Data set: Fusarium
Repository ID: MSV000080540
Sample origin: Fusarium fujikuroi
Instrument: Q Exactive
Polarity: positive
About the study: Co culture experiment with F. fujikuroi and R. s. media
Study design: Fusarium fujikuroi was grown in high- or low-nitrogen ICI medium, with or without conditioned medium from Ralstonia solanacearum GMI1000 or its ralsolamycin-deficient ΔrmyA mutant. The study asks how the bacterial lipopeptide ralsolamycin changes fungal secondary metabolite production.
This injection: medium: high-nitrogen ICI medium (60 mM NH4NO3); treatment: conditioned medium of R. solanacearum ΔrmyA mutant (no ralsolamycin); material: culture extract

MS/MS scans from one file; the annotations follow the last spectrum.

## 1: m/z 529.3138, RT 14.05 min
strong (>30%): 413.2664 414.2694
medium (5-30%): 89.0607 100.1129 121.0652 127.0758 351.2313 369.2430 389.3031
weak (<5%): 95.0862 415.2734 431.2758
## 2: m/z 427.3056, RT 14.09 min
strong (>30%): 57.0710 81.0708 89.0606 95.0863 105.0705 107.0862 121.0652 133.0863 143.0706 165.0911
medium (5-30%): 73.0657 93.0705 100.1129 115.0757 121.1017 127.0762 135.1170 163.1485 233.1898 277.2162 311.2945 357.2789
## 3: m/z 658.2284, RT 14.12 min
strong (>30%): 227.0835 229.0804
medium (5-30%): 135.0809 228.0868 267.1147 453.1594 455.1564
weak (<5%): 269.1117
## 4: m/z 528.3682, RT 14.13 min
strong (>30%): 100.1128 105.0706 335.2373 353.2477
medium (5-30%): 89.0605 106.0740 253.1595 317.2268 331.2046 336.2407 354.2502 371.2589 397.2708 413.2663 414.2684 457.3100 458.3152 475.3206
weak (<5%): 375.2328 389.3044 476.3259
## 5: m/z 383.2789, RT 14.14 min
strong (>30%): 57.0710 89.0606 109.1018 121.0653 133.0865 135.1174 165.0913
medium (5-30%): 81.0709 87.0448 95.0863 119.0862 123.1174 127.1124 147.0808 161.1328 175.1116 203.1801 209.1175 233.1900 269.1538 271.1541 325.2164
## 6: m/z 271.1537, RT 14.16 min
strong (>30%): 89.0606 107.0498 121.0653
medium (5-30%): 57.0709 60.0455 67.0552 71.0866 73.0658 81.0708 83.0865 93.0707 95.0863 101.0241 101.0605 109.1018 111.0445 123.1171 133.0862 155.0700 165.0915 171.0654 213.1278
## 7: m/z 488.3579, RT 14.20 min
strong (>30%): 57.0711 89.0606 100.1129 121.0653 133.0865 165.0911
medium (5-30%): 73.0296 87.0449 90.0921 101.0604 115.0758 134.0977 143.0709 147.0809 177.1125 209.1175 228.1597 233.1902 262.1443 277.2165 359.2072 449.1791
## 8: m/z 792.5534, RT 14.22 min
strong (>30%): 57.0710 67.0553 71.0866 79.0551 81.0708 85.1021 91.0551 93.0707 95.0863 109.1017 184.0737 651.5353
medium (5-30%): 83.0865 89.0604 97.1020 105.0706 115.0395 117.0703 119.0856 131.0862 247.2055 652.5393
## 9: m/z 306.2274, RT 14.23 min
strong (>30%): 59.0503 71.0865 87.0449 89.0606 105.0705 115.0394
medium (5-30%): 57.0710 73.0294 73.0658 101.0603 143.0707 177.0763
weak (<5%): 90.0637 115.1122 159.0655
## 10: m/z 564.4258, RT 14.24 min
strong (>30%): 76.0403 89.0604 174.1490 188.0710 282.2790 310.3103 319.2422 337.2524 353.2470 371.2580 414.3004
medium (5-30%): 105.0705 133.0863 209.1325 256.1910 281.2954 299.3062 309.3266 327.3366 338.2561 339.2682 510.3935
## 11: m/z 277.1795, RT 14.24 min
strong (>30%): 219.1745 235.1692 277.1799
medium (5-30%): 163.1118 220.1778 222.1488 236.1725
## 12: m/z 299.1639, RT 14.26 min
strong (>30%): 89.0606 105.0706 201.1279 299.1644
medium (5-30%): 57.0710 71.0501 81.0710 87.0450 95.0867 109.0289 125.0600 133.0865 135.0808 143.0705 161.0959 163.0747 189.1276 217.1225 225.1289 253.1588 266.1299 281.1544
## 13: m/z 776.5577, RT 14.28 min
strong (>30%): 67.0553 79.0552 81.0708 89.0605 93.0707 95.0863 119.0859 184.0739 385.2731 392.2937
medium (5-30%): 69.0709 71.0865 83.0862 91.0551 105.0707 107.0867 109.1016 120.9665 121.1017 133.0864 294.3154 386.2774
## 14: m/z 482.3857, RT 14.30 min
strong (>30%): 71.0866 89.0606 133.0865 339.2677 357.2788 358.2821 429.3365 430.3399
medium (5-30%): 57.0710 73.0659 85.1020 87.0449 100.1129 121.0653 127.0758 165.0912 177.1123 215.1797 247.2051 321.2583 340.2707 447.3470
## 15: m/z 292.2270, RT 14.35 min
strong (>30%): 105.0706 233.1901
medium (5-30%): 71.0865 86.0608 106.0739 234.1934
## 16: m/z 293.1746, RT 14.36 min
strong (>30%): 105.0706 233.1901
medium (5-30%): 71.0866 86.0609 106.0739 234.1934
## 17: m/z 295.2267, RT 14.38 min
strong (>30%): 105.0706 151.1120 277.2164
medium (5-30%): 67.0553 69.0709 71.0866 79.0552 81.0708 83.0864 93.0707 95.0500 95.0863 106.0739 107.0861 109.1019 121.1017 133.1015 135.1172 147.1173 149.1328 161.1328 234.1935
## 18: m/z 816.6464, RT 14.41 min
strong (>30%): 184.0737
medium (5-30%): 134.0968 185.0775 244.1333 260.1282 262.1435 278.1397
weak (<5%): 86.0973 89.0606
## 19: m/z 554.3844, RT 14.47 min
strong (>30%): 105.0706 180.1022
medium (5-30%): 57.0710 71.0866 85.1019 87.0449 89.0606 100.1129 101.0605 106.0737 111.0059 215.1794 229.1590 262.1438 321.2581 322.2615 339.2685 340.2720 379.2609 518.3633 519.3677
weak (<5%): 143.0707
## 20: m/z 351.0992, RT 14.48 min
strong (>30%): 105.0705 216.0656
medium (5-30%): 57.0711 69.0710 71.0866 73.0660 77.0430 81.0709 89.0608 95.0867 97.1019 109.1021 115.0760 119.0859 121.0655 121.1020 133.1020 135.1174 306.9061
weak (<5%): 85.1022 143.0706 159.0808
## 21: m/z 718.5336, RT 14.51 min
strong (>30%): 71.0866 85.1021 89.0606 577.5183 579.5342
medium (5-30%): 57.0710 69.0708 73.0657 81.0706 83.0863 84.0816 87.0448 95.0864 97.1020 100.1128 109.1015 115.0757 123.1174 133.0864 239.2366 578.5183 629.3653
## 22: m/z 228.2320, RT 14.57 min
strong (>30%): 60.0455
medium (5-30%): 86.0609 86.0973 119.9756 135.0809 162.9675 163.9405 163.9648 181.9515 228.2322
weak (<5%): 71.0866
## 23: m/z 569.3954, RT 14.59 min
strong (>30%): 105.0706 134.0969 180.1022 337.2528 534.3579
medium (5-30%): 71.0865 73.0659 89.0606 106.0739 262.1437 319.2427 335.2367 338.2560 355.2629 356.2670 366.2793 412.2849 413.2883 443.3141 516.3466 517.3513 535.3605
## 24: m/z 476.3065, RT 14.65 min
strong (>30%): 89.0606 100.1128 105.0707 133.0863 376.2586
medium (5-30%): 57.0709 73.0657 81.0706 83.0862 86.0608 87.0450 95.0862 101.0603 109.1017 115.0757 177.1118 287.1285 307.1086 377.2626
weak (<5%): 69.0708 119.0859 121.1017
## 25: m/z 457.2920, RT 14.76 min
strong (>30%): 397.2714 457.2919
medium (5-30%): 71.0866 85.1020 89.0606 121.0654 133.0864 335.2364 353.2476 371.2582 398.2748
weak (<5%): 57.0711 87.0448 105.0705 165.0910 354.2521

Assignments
1 (529.3138): Ion C29H46NaO7+, likely [M+Na]+ of C29H46O7; structure open. Class: Steroids and steroid derivatives.
Peak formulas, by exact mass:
- 431.2758 = C24H40NaO5+ loss of C5H6O2
- 413.2664 = C24H38NaO4+ loss of C5H8O3
- 389.3031 = C23H42NaO3+ loss of C6H4O4
- 351.2313 = C22H32NaO2+ loss of C7H14O5
- 127.0758 = C7H11O2+
- 121.0652 = C8H9O+
- 95.0862 = C7H11+
2 (427.3056): Ion C24H43O6+, likely [M+H]+ of C24H42O6; structure open.
Candidates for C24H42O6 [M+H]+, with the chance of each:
- 43% CC(C)(C)CC(C)(C)c1ccc(OCCOCCOCCOCCOCCO)cc1
- 57% not listed
Peak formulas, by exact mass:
- 311.2945 = C20H39O2+ loss of C4H4O4
- 277.2162 = C18H29O2+ loss of C6H14O4
- 233.1898 = C16H25O+ loss of C8H18O5
- 165.0911 = C10H13O2+
- 163.1485 = C12H19+
- 135.1170 = C10H15+
- 127.0762 = C7H11O2+
- 121.1017 = C9H13+
- 121.0652 = C8H9O+
- 115.0757 = C6H11O2+
- 107.0862 = C8H11+
- 105.0705 = C8H9+
- 95.0863 = C7H11+
- 93.0705 = C7H9+
- 81.0708 = C6H9+
- 73.0657 = C4H9O+
- 57.0710 = C4H9+
3 (658.2284): Unassigned.
4 (528.3682): Ion formula C32H50NO5+; adduct and structure open. Class: Steroids and steroid derivatives.
Peak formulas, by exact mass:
- 475.3206 = C32H43O3+ loss of 2 H2O + NH3
- 457.3100 = C32H41O2+ loss of H9NO3
- 389.3044 = C25H41O3+ loss of C7H9NO2
- 371.2589 = C24H35O3+ loss of C8H15NO2
- 353.2477 = C24H33O2+ loss of C8H17NO3
- 335.2373 = C24H31O+ loss of C8H19NO4
- 253.1595 = C18H21O+
- 105.0706 = C8H9+
5 (383.2789): Ion C22H39O5+, likely [M+H]+ of C22H38O5; structure open.
Peak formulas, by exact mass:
- 271.1541 = C14H23O5+ loss of C8H16
- 233.1900 = C16H25O+ loss of C6H14O4
- 209.1175 = C12H17O3+ loss of C10H22O2
- 203.1801 = C15H23+ loss of C7H16O5
- 175.1116 = C12H15O+
- 165.0913 = C10H13O2+
- 161.1328 = C12H17+
- 147.0808 = C10H11O+
- 135.1174 = C10H15+
- 127.1124 = C8H15O+
- 123.1174 = C9H15+
- 121.0653 = C8H9O+
- 119.0862 = C9H11+
- 109.1018 = C8H13+
- 95.0863 = C7H11+
- 87.0448 = C4H7O2+
- 81.0709 = C6H9+
- 57.0710 = C4H9+
6 (271.1537): Ion C14H23O5+, likely [M+H]+ of C14H22O5; structure open.
Peak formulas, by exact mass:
- 171.0654 = C8H11O4+ loss of C6H12O
- 165.0915 = C10H13O2+ loss of C4H10O3
- 155.0700 = C8H11O3+ loss of C6H12O2
- 133.0862 = C6H13O3+ loss of C8H10O2
- 123.1171 = C9H15+ loss of C5H8O5
- 121.0653 = C8H9O+ loss of C6H14O4
- 111.0445 = C6H7O2+ loss of C8H16O3
- 109.1018 = C8H13+ loss of C6H10O5
- 107.0498 = C7H7O+ loss of C7H16O4
- 101.0605 = C5H9O2+ loss of C9H14O3
- 101.0241 = C4H5O3+ loss of C10H18O2
- 95.0863 = C7H11+ loss of C7H12O5
- 93.0707 = C7H9+ loss of C7H14O5
- 89.0606 = C4H9O2+ loss of C10H14O3
- 83.0865 = C6H11+ loss of C8H12O5
- 81.0708 = C6H9+ loss of C8H14O5
- 73.0658 = C4H9O+ loss of C10H14O4
- 71.0866 = C5H11+
- 67.0552 = C5H7+
- 57.0709 = C4H9+
7 (488.3579): Ion formula C26H50NO7+; adduct and structure open. Class: Benzene and substituted derivatives.
Peak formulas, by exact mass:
- 359.2072 = C18H31O7+ loss of C8H19N
- 262.1443 = C15H20NO3+
- 233.1902 = C16H25O+
- 228.1597 = C12H22NO3+
- 209.1175 = C12H17O3+
- 165.0911 = C10H13O2+
- 147.0809 = C10H11O+
- 121.0653 = C8H9O+
- 115.0758 = C6H11O2+
- 101.0604 = C5H9O2+
- 87.0449 = C4H7O2+
- 73.0296 = C3H5O2+
- 57.0711 = C4H9+
8 (792.5534): Ion formula C45H79NO8P+; adduct and structure open. Class: Glycerophospholipids.
Peak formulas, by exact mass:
- 247.2055 = C17H27O+
- 184.0737 = C5H15NO4P+
- 131.0862 = C10H11+
- 119.0856 = C9H11+
- 117.0703 = C9H9+
- 115.0395 = C5H7O3+
- 109.1017 = C8H13+
- 105.0706 = C8H9+
- 97.1020 = C7H13+
- 95.0863 = C7H11+
- 93.0707 = C7H9+
- 91.0551 = C7H7+
- 85.1021 = C6H13+
- 83.0865 = C6H11+
- 81.0708 = C6H9+
- 79.0551 = C6H7+
- 71.0866 = C5H11+
- 67.0553 = C5H7+
- 57.0710 = C4H9+
9 (306.2274): Ion C15H32NO5+, likely [M+NH4]+ of C15H28O5; structure open.
Peak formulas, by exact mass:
- 177.0763 = C7H13O5+ loss of C8H19N
- 159.0655 = C7H11O4+ loss of C8H21NO
- 115.1122 = C7H15O+ loss of C8H17NO4
- 115.0394 = C5H7O3+ loss of C10H25NO2
- 105.0705 = C8H9+
- 101.0603 = C5H9O2+
- 89.0606 = C4H9O2+
- 87.0449 = C4H7O2+
- 73.0658 = C4H9O+
- 73.0294 = C3H5O2+
- 71.0865 = C5H11+
- 59.0503 = C3H7O+
- 57.0710 = C4H9+
10 (564.4258): Ion C33H58NO6+, likely [M+H]+ of C33H57NO6; structure open. Class: Steroids and steroid derivatives.
Peak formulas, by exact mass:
- 310.3103 = C20H40NO+
- 282.2790 = C18H36NO+
- 256.1910 = C14H26NO3+
- 209.1325 = C16H17+
- 188.0710 = C11H10NO2+
- 174.1490 = C9H20NO2+
- 105.0705 = C8H9+
- 76.0403 = C2H6NO2+
11 (277.1795): Ion formula C17H25O3+; adduct and structure open.
Peak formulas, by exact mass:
- 277.1799 = precursor
- 235.1692 = C15H23O2+ loss of C2H2O
- 219.1745 = C15H23O+ loss of C2H2O2
- 163.1118 = C11H15O+ loss of C6H10O2
12 (299.1639): Ion formula C19H23O3+; adduct and structure open.
Peak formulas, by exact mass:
- 299.1644 = precursor
- 281.1544 = C19H21O2+ loss of H2O
- 266.1299 = C18H18O2+•
- 253.1588 = C18H21O+ loss of CH2O2
- 225.1289 = C16H17O+ loss of C3H6O2
- 217.1225 = C14H17O2+ loss of C5H6O
- 201.1279 = C14H17O+ loss of C5H6O2
- 189.1276 = C13H17O+ loss of C6H6O2
- 161.0959 = C11H13O+ loss of C8H10O2
- 135.0808 = C9H11O+ loss of C10H12O2
- 125.0600 = C7H9O2+ loss of C12H14O
- 109.0289 = C6H5O2+ loss of C13H18O
- 105.0706 = C8H9+ loss of C11H14O3
- 95.0867 = C7H11+
- 87.0450 = C4H7O2+
- 81.0710 = C6H9+
- 71.0501 = C4H7O+
- 57.0710 = C4H9+
13 (776.5577): Ion formula C45H79NO7P+; adduct and structure open. Class: Glycerophospholipids.
Peak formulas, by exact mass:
- 392.2937 = C20H43NO4P+
- 294.3154 = C20H40N+
- 184.0739 = C5H15NO4P+
- 121.1017 = C9H13+
- 119.0859 = C9H11+
- 109.1016 = C8H13+
- 107.0867 = C8H11+
- 105.0707 = C8H9+
- 95.0863 = C7H11+
- 93.0707 = C7H9+
- 91.0551 = C7H7+
- 83.0862 = C6H11+
- 81.0708 = C6H9+
- 79.0552 = C6H7+
- 71.0865 = C5H11+
- 69.0709 = C5H9+
- 67.0553 = C5H7+
14 (482.3857): Ion formula C28H52NO5+; adduct and structure open. Class: Steroids and steroid derivatives.
Peak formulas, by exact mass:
- 447.3470 = C28H47O4+ loss of H2O + NH3
- 429.3365 = C28H45O3+ loss of 2 H2O + NH3
- 247.2051 = C17H27O+
- 215.1797 = C16H23+
- 165.0912 = C10H13O2+
- 127.0758 = C7H11O2+
- 121.0653 = C8H9O+
- 87.0449 = C4H7O2+
- 85.1020 = C6H13+
- 73.0659 = C4H9O+
- 71.0866 = C5H11+
- 57.0710 = C4H9+
15 (292.2270): Ion formula C18H30NO2+; adduct and structure open.
Peak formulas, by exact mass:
- 233.1901 = C16H25O+ loss of C2H5NO
- 105.0706 = C8H9+ loss of C10H21NO2
- 86.0608 = C4H8NO+
- 71.0865 = C5H11+
16 (293.1746): Ion C17H25O4+, likely [M+H]+ of C17H24O4; structure open.
Peak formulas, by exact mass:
- 105.0706 = C8H9+ loss of C9H16O4
- 71.0866 = C5H11+
17 (295.2267): Ion C18H31O3+, likely [M+H]+ of C18H30O3; structure open. Class: Fatty Acyls.
Peak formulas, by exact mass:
- 277.2164 = C18H29O2+ loss of H2O
- 161.1328 = C12H17+ loss of C6H14O3
- 151.1120 = C10H15O+ loss of C8H16O2
- 149.1328 = C11H17+ loss of C7H14O3
- 147.1173 = C11H15+ loss of C7H16O3
- 135.1172 = C10H15+ loss of C8H16O3
- 133.1015 = C10H13+ loss of C8H18O3
- 121.1017 = C9H13+ loss of C9H18O3
- 109.1019 = C8H13+ loss of C10H18O3
- 107.0861 = C8H11+ loss of C10H20O3
- 105.0706 = C8H9+ loss of C10H22O3
- 95.0863 = C7H11+
- 95.0500 = C6H7O+
- 93.0707 = C7H9+
- 83.0864 = C6H11+
- 81.0708 = C6H9+
- 79.0552 = C6H7+
- 71.0866 = C5H11+
- 69.0709 = C5H9+
- 67.0553 = C5H7+
18 (816.6464): [M+H]+ of PC 38:1, C46H90NO8P (rule-based lipid annotation). Only the total of carbons and double bonds is known.
Peak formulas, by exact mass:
- 278.1397 = C15H20NO4+
- 262.1435 = C15H20NO3+
- 184.0737 = C5H15NO4P+
- 134.0968 = C9H12N+
- 86.0973 = C5H12N+
19 (554.3844): Ion C34H52NO5+, likely [M+H]+ of C34H51NO5; structure open. Class: Steroids and steroid derivatives.
Candidates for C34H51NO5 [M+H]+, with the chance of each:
- 11% CC(CCC(=O)NCC(=O)OCCc1ccccc1)C1CCC2C3CCC4CC(O)CCC4(C)C3CC(O)C12C (in silico)
- 3% CC(CCC(=O)NCC(=O)OCCc1ccccc1)C1CCC2C3C(O)CC4CCCCC4(C)C3CC(O)C12C (in silico)
- 86% not listed
Peak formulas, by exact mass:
- 518.3633 = C34H48NO3+ loss of 2 H2O
- 339.2685 = C24H35O+
- 321.2581 = C24H33+
- 262.1438 = C15H20NO3+
- 229.1590 = C16H21O+
- 215.1794 = C16H23+
- 180.1022 = C10H14NO2+
- 105.0706 = C8H9+
- 101.0605 = C5H9O2+
- 100.1129 = C6H14N+
- 87.0449 = C4H7O2+
- 85.1019 = C6H13+
- 71.0866 = C5H11+
- 57.0710 = C4H9+
20 (351.0992): Ion C19H20KO4+, likely [M+K]+ of C19H20O4; structure open.
Peak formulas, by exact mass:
- 159.0808 = C11H11O+ loss of C8H9KO3
- 135.1174 = C10H15+
- 133.1020 = C10H13+
- 121.1020 = C9H13+
- 121.0655 = C8H9O+
- 119.0859 = C9H11+
- 115.0760 = C6H11O2+
- 109.1021 = C8H13+
- 105.0705 = C8H9+
- 97.1019 = C7H13+
- 95.0867 = C7H11+
- 85.1022 = C6H13+
- 81.0709 = C6H9+
- 73.0660 = C4H9O+
- 71.0866 = C5H11+
- 69.0710 = C5H9+
- 57.0711 = C4H9+
21 (718.5336): Level 3: PE 34:1 | C39H76NO8P | [M+H]+. Only the total of carbons and double bonds is known.
Peak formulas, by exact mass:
- 579.5342 = C37H71O4+ loss of C2H6NO4P
- 578.5183 = C36H68NO4+ loss of C3H9O4P
- 577.5183 = C37H69O4+ loss of C2H8NO4P
- 239.2366 = C16H31O+
- 123.1174 = C9H15+
- 115.0757 = C6H11O2+
- 109.1015 = C8H13+
- 100.1128 = C6H14N+
- 97.1020 = C7H13+
- 95.0864 = C7H11+
- 87.0448 = C4H7O2+
- 85.1021 = C6H13+
- 84.0816 = C5H10N+
- 83.0863 = C6H11+
- 81.0706 = C6H9+
- 73.0657 = C4H9O+
- 71.0866 = C5H11+
- 69.0708 = C5H9+
- 57.0710 = C4H9+
22 (228.2320): Ion C14H30NO+, likely [M+H]+ of C14H29NO; structure open.
Peak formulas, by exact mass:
- 228.2322 = precursor
- 86.0973 = C5H12N+ loss of C9H18O
- 86.0609 = C4H8NO+ loss of C10H22
- 71.0866 = C5H11+ loss of C9H19NO
- 60.0455 = C2H6NO+ loss of C12H24
23 (569.3954): Ion C34H53N2O5+, likely [M+NH4]+ of C34H49NO5; structure open. Class: Steroids and steroid derivatives.
Peak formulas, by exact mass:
- 534.3579 = C34H48NO4+ loss of H2O + NH3
- 516.3466 = C34H46NO3+ loss of 2 H2O + NH3
- 412.2849 = C26H38NO3+ loss of C8H15NO2
- 366.2793 = C25H36NO+
- 355.2629 = C24H35O2+
- 337.2528 = C24H33O+
- 335.2367 = C24H31O+
- 319.2427 = C24H31+
- 262.1437 = C15H20NO3+
- 180.1022 = C10H14NO2+
- 134.0969 = C9H12N+
- 105.0706 = C8H9+
- 73.0659 = C4H9O+
- 71.0865 = C5H11+
24 (476.3065): Ion formula C20H46NO11+; adduct and structure open. Class: Organooxygen compounds.
Peak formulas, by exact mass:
- 177.1118 = C8H17O4+
- 133.0863 = C6H13O3+
- 121.1017 = C9H13+
- 119.0859 = C9H11+
- 115.0757 = C6H11O2+
- 109.1017 = C8H13+
- 105.0707 = C8H9+
- 101.0603 = C5H9O2+
- 95.0862 = C7H11+
- 89.0606 = C4H9O2+
- 87.0450 = C4H7O2+
- 83.0862 = C6H11+
- 81.0706 = C6H9+
- 73.0657 = C4H9O+
- 69.0708 = C5H9+
- 57.0709 = C4H9+
25 (457.2920): Ion C26H42NaO5+, likely [M+Na]+ of C26H42O5; structure open.
Peak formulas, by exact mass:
- 457.2919 = precursor
- 397.2714 = C24H38NaO3+ loss of C2H4O2
- 165.0910 = C10H13O2+
- 121.0654 = C8H9O+
- 105.0705 = C8H9+
- 87.0448 = C4H7O2+
- 85.1020 = C6H13+
- 71.0866 = C5H11+
- 57.0711 = C4H9+
